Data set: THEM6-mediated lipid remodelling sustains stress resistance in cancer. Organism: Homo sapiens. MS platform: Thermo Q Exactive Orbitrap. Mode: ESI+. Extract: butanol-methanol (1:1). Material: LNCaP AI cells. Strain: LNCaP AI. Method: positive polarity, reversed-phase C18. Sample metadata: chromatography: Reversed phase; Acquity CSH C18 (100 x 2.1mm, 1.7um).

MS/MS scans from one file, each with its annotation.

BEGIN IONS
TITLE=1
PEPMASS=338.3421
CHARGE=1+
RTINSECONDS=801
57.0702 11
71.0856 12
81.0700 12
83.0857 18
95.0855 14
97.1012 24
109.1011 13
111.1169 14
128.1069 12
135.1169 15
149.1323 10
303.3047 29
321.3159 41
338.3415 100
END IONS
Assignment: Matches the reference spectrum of FA 22:1 amide: C22H43NO, ion [M+H]+.

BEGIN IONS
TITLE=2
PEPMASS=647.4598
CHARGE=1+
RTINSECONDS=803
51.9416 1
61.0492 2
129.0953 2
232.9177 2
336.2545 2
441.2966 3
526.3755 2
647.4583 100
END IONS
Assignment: Unassigned.

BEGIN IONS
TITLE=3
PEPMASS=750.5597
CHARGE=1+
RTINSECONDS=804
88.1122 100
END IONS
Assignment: Not annotated.

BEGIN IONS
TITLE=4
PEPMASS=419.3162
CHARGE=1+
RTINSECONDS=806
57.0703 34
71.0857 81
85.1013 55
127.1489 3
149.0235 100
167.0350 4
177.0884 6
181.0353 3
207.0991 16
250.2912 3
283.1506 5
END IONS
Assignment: Formula only (level 4): C26H42O4, [M+H]+.

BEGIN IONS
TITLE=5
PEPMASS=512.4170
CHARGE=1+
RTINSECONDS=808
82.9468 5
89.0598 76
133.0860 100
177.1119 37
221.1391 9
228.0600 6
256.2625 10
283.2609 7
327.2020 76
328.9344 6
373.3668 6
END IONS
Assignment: Likely formula C26H54O8 ([M+NH4]+, ion C26H58NO8+).
Possible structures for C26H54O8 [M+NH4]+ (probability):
- Dodecylheptaglycol, CCCCCCCCCCCCOCCOCCOCCOCCOCCOCCOCCO, p=0.30
- CCCCCCCCCCC(C)OCCOCCOCCOCCOCCOCCOCCO (in silico), p=0.05
- none of these, p=0.65

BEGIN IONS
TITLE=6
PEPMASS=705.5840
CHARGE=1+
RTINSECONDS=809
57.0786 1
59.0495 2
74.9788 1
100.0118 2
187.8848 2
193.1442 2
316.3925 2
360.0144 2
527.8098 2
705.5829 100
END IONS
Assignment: Not annotated.

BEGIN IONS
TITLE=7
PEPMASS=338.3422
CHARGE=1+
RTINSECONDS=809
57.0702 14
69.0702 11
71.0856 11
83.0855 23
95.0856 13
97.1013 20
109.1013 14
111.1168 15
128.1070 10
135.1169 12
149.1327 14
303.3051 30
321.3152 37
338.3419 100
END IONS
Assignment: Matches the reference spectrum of FA 22:1 amide: C22H43NO, ion [M+H]+. Double-bond position and branching are not determined.

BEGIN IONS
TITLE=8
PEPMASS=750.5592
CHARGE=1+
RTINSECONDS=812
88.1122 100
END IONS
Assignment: No annotation.

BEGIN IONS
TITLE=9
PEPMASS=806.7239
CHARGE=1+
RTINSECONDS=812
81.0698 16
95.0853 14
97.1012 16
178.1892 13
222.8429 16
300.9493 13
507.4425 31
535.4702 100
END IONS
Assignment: Ion formula probably C50H96NO6+.

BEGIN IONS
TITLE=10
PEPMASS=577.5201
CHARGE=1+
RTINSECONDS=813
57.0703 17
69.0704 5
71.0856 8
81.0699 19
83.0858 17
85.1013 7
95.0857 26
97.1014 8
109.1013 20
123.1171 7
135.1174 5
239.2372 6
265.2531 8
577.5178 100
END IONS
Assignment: Ion formula C37H69O4+; adduct and structure open. Class: Glycerolipids.

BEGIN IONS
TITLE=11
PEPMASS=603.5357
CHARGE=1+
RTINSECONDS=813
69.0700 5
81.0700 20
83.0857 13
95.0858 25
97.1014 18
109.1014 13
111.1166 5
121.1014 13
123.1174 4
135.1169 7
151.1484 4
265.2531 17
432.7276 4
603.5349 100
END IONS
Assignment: Likely formula C39H72O5 ([M+H-H2O]+, ion C39H71O4+). Class: Glycerolipids.

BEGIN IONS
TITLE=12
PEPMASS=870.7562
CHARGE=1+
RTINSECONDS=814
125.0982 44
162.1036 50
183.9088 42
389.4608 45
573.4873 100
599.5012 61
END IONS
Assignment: [M+NH4]+ of TG 52:5, C55H96O6 (rule-based lipid annotation). Sum composition; the individual chains are not resolved.

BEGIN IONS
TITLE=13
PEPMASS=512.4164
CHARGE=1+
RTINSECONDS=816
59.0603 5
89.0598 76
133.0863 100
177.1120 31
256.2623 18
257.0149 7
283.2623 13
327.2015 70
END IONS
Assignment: Likely formula C26H54O8 ([M+NH4]+, ion C26H58NO8+). Class: Organooxygen compounds.
Possible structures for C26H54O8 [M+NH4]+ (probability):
- Dodecylheptaglycol, CCCCCCCCCCCCOCCOCCOCCOCCOCCOCCOCCO, p=0.30
- CCCCCCCCCCC(C)OCCOCCOCCOCCOCCOCCOCCO (in silico), p=0.05
- none of these, p=0.65

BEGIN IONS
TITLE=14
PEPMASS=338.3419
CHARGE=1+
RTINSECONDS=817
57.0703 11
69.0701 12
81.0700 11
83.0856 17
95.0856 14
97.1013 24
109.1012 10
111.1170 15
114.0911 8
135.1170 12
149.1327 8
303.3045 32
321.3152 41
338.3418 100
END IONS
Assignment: FA 22:1 amide, C22H43NO, [M+H]+ (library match). (fatty acid amide)

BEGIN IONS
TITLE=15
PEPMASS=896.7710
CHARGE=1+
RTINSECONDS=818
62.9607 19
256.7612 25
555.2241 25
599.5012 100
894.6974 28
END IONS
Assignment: [M+NH4]+ of TG 54:6, C57H98O6 (rule-based lipid annotation).

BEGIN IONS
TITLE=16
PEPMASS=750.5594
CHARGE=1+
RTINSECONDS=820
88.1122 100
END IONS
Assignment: No confident match or formula.

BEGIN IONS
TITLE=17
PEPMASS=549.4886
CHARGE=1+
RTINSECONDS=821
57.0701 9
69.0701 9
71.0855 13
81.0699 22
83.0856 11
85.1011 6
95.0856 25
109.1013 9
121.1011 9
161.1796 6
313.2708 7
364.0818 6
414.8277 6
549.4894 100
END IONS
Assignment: Likely formula C35H66O5 ([M+H-H2O]+, ion C35H65O4+). Class: Glycerolipids.

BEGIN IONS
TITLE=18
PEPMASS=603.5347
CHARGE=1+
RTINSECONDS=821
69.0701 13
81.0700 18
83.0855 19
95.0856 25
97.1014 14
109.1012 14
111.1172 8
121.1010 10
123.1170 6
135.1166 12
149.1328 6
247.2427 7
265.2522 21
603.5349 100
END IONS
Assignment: Likely formula C39H72O5 ([M+H-H2O]+, ion C39H71O4+). Class: Glycerolipids.

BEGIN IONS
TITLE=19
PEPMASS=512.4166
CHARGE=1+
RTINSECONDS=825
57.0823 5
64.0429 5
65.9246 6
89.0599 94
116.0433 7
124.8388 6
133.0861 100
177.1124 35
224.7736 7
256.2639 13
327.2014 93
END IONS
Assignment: Likely formula C26H54O8 ([M+NH4]+, ion C26H58NO8+).
Possible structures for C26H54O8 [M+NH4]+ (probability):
- Dodecylheptaglycol, CCCCCCCCCCCCOCCOCCOCCOCCOCCOCCOCCO, p=0.30
- CCCCCCCCCCC(C)OCCOCCOCCOCCOCCOCCOCCO (in silico), p=0.05
- none of these, p=0.65

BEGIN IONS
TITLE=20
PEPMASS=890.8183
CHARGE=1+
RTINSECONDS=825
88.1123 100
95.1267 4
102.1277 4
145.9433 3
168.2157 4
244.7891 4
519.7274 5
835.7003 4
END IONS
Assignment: Ion formula C56H108NO6+; adduct and structure open.
